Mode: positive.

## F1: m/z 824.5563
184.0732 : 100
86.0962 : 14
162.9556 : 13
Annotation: Unknown. RT 1609 s.

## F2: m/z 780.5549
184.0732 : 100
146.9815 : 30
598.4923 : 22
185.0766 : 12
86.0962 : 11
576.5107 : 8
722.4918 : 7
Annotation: Likely formula C44H78NO8P ([M+H]+, ion C44H79NO8P+). Class: Glycerophospholipids. RT 1627 s.
Peaks: m/z 598.4923 C35H69NO4P+; m/z 184.0732 C5H15NO4P+; m/z 86.0962 C5H12N+

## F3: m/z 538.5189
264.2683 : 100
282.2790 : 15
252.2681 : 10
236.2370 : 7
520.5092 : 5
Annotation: Head-group and chain ions give ceramide: Cer 18:1;O2/16:0, C34H67NO3, [M+H]+. RT 1597 s.
Peaks: m/z 520.5092 C34H66NO2+ (loss of H2O); m/z 282.2790 C18H36NO+; m/z 264.2683 C18H34N+; m/z 252.2681 C17H34N+; m/z 236.2370 C16H30N+

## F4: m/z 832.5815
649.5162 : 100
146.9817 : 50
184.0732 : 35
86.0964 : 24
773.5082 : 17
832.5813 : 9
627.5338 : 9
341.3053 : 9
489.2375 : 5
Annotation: Likely formula C46H84NO8P ([M+Na]+, ion C46H84NNaO8P+). Class: Glycerophospholipids. RT 1593 s.
Peaks: m/z 832.5813 C46H84NNaO8P+ precursor; m/z 773.5082 C43H75NaO8P+ (loss of C3H9N); m/z 627.5338 C41H71O4+; m/z 489.2375 C25H39NaO6P+; m/z 341.3053 C21H41O3+; m/z 146.9817 C2H5NaO4P+; m/z 86.0964 C5H12N+

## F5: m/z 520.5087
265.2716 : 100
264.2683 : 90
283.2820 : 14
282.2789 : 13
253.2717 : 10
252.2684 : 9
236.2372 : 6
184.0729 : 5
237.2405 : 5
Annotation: ceramide; Cer 18:1;O2/16:0; C34H67NO3; [M+H-H2O]+. Double-bond positions are not determined. RT 1599 s.
Peaks: m/z 282.2789 C18H36NO+; m/z 264.2683 C18H34N+; m/z 252.2684 C17H34N+; m/z 236.2372 C16H30N+

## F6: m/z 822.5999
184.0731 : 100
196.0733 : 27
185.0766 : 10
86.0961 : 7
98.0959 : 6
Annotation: The ion is C47H85NO8P+. Class: Glycerophospholipids. RT 1584 s.
Peaks: m/z 196.0733 C6H15NO4P+; m/z 184.0731 C5H15NO4P+; m/z 98.0959 C6H12N+; m/z 86.0961 C5H12N+

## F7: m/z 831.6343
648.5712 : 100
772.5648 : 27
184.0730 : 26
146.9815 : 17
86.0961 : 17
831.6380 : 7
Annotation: Likely formula C47H89N2O6P ([M+Na]+, ion C47H89N2NaO6P+). Class: Sphingolipids. RT 1616 s.
Peaks: m/z 831.6380 C47H89N2NaO6P+ precursor; m/z 146.9815 C2H5NaO4P+; m/z 86.0961 C5H12N+

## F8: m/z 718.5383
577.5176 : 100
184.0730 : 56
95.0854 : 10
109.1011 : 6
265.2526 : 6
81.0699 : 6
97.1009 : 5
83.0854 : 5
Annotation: The ion is C39H77NO8P+. Class: Glycerophospholipids. RT 1612 s.
Peaks: m/z 577.5176 C37H69O4+; m/z 265.2526 C18H33O+; m/z 184.0730 C5H15NO4P+; m/z 109.1011 C8H13+; m/z 97.1009 C7H13+; m/z 95.0854 C7H11+; m/z 83.0854 C6H11+; m/z 81.0699 C6H9+

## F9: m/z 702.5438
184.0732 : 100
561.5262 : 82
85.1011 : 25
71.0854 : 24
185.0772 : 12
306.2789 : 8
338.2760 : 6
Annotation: The ion is C39H77NO7P+. Class: Glycerophospholipids. RT 1603 s.
Peaks: m/z 306.2789 C20H36NO+; m/z 184.0732 C5H15NO4P+; m/z 85.1011 C6H13+; m/z 71.0854 C5H11+

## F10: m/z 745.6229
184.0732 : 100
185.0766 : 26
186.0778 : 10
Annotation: sphingomyelin; SM 37:1;O2; C42H85N2O6P; [M+H]+. Sum composition; the individual chains are not resolved. RT 1625 s.
Peaks: m/z 184.0732 C5H15NO4P+

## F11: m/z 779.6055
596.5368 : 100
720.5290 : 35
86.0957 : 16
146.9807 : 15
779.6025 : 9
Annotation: Likely formula C43H85N2O6P ([M+Na]+, ion C43H85N2NaO6P+). Class: Sphingolipids. RT 1596 s.
Peaks: m/z 779.6025 C43H85N2NaO6P+ precursor; m/z 720.5290 C40H76NNaO6P+ (loss of C3H9N); m/z 146.9807 C2H5NaO4P+; m/z 86.0957 C5H12N+

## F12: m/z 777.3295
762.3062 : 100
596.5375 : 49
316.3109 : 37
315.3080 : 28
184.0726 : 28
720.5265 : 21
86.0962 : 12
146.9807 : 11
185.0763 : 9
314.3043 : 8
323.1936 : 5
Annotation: No annotation. RT 1618 s.

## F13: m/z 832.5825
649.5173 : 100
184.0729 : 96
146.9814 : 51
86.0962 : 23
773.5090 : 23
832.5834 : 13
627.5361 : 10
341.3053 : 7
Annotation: The ion is C46H84NNaO8P+. Class: Glycerophospholipids. RT 1629 s.
Peaks: m/z 832.5834 C46H84NNaO8P+ precursor; m/z 773.5090 C43H75NaO8P+ (loss of C3H9N); m/z 649.5173 C43H69O4+; m/z 627.5361 C44H69NO+•; m/z 341.3053 C21H41O3+; m/z 146.9814 C2H5NaO4P+; m/z 86.0962 C5H12N+

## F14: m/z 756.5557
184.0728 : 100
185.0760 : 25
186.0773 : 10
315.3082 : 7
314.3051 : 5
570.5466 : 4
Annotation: [M+H]+ of PC 34:3, C42H78NO8P (rule-based lipid annotation). Sum composition; the individual chains are not resolved. RT 1621 s.
Peaks: m/z 314.3051 C19H40NO2+; m/z 184.0728 C5H15NO4P+

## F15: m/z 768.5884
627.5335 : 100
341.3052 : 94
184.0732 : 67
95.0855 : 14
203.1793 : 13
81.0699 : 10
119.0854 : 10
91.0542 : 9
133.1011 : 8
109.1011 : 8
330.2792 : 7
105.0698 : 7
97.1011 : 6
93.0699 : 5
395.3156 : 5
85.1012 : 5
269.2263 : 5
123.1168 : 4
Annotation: [M+H]+ of PC O-36:4, C44H82NO7P (rule-based lipid annotation). RT 1625 s.
Peaks: m/z 627.5335 C41H71O4+; m/z 395.3156 C24H43O4+; m/z 341.3052 C21H41O3+; m/z 330.2792 C22H36NO+; m/z 269.2263 C20H29+; m/z 203.1793 C15H23+; m/z 184.0732 C5H15NO4P+; m/z 133.1011 C10H13+; m/z 123.1168 C9H15+; m/z 119.0854 C9H11+; m/z 109.1011 C8H13+; m/z 105.0698 C8H9+; m/z 97.1011 C7H13+; m/z 95.0855 C7H11+; m/z 93.0699 C7H9+; m/z 91.0542 C7H7+; m/z 85.1012 C6H13+; m/z 81.0699 C6H9+

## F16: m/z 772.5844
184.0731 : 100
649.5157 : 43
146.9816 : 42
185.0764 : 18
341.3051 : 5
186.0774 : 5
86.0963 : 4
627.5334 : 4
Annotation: Likely formula C43H82NO8P ([M+H]+, ion C43H83NO8P+). Class: Glycerophospholipids. RT 1589 s.
Peaks: m/z 649.5157 C36H74O7P+; m/z 627.5334 C41H71O4+; m/z 341.3051 C21H41O3+; m/z 184.0731 C5H15NO4P+; m/z 86.0963 C5H12N+

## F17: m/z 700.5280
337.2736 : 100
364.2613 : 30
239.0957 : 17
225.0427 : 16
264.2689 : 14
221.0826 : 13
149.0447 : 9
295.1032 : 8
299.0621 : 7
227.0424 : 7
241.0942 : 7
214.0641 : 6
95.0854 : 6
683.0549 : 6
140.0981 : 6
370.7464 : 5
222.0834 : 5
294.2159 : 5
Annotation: The ion is C39H75NO7P+. Class: Glycerophospholipids. RT 1630 s.
Peaks: m/z 337.2736 C21H37O3+; m/z 221.0826 C15H11NO+•; m/z 95.0854 C7H11+

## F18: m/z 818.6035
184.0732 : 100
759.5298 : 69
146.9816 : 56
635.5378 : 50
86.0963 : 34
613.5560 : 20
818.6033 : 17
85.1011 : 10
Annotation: The ion is C46H86NNaO7P+. Class: Glycerophospholipids. RT 1629 s.
Peaks: m/z 818.6033 C46H86NNaO7P+ precursor; m/z 759.5298 C43H77NaO7P+ (loss of C3H9N); m/z 146.9816 C2H5NaO4P+; m/z 86.0963 C5H12N+; m/z 85.1011 C6H13+

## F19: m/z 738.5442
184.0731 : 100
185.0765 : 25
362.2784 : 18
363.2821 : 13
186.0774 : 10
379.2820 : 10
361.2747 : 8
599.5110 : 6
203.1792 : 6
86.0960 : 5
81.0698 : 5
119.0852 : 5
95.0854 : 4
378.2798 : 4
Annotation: Level 3: PC O-34:5 | C42H76NO7P | [M+H]+. Sum composition; the individual chains are not resolved. RT 1627 s.
Peaks: m/z 379.2820 C23H39O4+; m/z 203.1792 C15H23+; m/z 184.0731 C5H15NO4P+; m/z 119.0852 C9H11+; m/z 95.0854 C7H11+; m/z 86.0960 C5H12N+; m/z 81.0698 C6H9+

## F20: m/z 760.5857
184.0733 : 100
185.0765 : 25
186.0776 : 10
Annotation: phosphatidylcholine; PC 34:1; C42H82NO8P; [M+H]+. Only the total of carbons and double bonds is known. RT 1623 s.
Peaks: m/z 184.0733 C5H15NO4P+

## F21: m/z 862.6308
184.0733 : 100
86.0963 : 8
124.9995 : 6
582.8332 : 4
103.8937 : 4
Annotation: phosphatidylcholine; PC 42:6; C50H88NO8P; [M+H]+. RT 1607 s.
Peaks: m/z 184.0733 C5H15NO4P+; m/z 124.9995 C2H6O4P+; m/z 86.0963 C5H12N+

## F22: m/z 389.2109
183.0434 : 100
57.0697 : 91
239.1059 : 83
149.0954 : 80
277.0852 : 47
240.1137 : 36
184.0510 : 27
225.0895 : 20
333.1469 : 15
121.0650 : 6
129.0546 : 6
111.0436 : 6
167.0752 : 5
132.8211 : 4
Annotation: Formula only (level 4): ion C26H29O3+; adduct uncertain. RT 1616 s.
Peaks: m/z 333.1469 C22H21O3+ (loss of C4H8); m/z 277.0852 C18H13O3+; m/z 240.1137 C16H16O2+•; m/z 239.1059 C16H15O2+; m/z 225.0895 C15H13O2+; m/z 184.0510 C12H8O2+•; m/z 183.0434 C12H7O2+; m/z 149.0954 C10H13O+; m/z 129.0546 C6H9O3+; m/z 121.0650 C8H9O+; m/z 111.0436 C6H7O2+; m/z 57.0697 C4H9+

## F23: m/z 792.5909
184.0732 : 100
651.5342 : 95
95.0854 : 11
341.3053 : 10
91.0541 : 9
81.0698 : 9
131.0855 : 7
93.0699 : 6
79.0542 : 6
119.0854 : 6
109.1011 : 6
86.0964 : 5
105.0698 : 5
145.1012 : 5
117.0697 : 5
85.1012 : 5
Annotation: Lipid: PC O-38:6 (C46H82NO7P, [M+H]+). Only the total of carbons and double bonds is known. RT 1589 s.
Peaks: m/z 651.5342 C43H71O4+; m/z 341.3053 C21H41O3+; m/z 184.0732 C5H15NO4P+; m/z 145.1012 C11H13+; m/z 131.0855 C10H11+; m/z 119.0854 C9H11+; m/z 117.0697 C9H9+; m/z 109.1011 C8H13+; m/z 105.0698 C8H9+; m/z 95.0854 C7H11+; m/z 93.0699 C7H9+; m/z 91.0541 C7H7+; m/z 86.0964 C5H12N+; m/z 85.1012 C6H13+; m/z 81.0698 C6H9+; m/z 79.0542 C6H7+

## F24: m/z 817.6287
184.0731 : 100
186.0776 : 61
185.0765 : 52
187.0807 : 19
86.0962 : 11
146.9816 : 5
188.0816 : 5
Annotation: No annotation. RT 1641 s.

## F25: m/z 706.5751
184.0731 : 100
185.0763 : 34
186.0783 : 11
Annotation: [M+H]+ of PC O-31:0, C39H80NO7P (rule-based lipid annotation). Sum composition; the individual chains are not resolved. RT 1595 s.
Peaks: m/z 184.0731 C5H15NO4P+

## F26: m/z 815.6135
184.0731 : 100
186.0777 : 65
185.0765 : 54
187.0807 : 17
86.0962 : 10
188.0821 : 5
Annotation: No confident match or formula. RT 1587 s.

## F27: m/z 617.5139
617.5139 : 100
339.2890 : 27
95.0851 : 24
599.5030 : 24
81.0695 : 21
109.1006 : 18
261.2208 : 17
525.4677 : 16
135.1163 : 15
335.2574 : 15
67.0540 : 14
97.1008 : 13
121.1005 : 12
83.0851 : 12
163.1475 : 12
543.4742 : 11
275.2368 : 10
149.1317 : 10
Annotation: Tentative composition C39H69O5+. RT 1616 s.
Peaks: m/z 617.5139 C39H69O5+ precursor; m/z 599.5030 C39H67O4+ (loss of H2O); m/z 543.4742 C36H63O3+ (loss of C3H6O2); m/z 339.2890 C21H39O3+; m/z 335.2574 C21H35O3+; m/z 275.2368 C19H31O+; m/z 261.2208 C18H29O+; m/z 163.1475 C12H19+; m/z 149.1317 C11H17+; m/z 135.1163 C10H15+; m/z 121.1005 C9H13+; m/z 109.1006 C8H13+; m/z 97.1008 C7H13+; m/z 95.0851 C7H11+; m/z 83.0851 C6H11+; m/z 81.0695 C6H9+; m/z 67.0540 C5H7+

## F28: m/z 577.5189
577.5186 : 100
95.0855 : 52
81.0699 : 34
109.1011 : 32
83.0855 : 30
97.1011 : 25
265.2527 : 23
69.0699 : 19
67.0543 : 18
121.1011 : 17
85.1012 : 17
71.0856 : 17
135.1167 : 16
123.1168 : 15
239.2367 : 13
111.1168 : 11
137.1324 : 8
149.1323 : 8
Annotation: Likely formula C37H70O5 ([M+H-H2O]+, ion C37H69O4+). Class: Glycerolipids. RT 1619 s.
Peaks: m/z 577.5186 C37H69O4+ precursor; m/z 265.2527 C18H33O+; m/z 239.2367 C16H31O+; m/z 149.1323 C11H17+; m/z 137.1324 C10H17+; m/z 135.1167 C10H15+; m/z 123.1168 C9H15+; m/z 121.1011 C9H13+; m/z 111.1168 C8H15+; m/z 109.1011 C8H13+; m/z 97.1011 C7H13+; m/z 95.0855 C7H11+; m/z 85.1012 C6H13+; m/z 83.0855 C6H11+; m/z 81.0699 C6H9+; m/z 71.0856 C5H11+; m/z 69.0699 C5H9+; m/z 67.0543 C5H7+

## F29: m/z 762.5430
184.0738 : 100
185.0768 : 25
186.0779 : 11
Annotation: Level 3: PC O-36:7 | C44H76NO7P | [M+H]+. RT 1590 s.
Peaks: m/z 184.0738 C5H15NO4P+

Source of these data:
Species: Homo sapiens
Acquired on: Orbitrap Eclipse
Material: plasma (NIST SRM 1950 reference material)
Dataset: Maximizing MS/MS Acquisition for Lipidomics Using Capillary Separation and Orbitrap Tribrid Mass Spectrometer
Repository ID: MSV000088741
